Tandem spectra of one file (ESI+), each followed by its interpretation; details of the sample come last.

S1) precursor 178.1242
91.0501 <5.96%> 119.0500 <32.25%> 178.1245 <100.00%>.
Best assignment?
Ion formula C11H16NO+; adduct and structure open. RT 12.1 min.
Annotated peaks: 178.1245 C11H16NO+ precursor; 119.0500 C8H7O+ (loss of C3H9N)

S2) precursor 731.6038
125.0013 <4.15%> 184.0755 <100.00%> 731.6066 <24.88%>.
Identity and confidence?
SM 36:1;O2, C41H83N2O6P, [M+H]+; sphingomyelin by its class-specific fragments. RT 12.5 min.
Annotated peaks: 731.6066 C41H84N2O6P+ precursor; 184.0755 C12H10NO+; 125.0013 C2H6O4P+

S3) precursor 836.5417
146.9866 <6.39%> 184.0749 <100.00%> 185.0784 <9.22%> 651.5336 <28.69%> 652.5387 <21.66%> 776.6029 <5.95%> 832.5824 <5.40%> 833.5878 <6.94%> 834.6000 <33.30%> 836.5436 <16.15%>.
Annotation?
C46H79NO10P+; most likely C46H78NO10P as [M+H]+. No structure assigned. RT 12.6 min.

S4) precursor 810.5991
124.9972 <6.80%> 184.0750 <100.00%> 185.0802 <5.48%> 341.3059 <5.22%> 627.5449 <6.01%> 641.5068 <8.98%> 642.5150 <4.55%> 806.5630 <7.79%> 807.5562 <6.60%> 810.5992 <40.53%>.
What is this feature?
[M+H]+ of PC 38:4, C46H84NO8P (rule-based lipid annotation). RT 13.3 min.
Annotated peaks: 810.5992 C46H85NO8P+ precursor; 341.3059 C21H41O3+

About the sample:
MS platform: maXis
Study design: Fecal metabolomics of mice on high-fat or normal chow diet across NAFLD, NASH and HCC models, including knockouts of immune genes (Iga, Cd8a, Rag1) and antibiotic treatment. The design compares immune-deficient mice with wild-type controls and diets.
Run type: blank
Method: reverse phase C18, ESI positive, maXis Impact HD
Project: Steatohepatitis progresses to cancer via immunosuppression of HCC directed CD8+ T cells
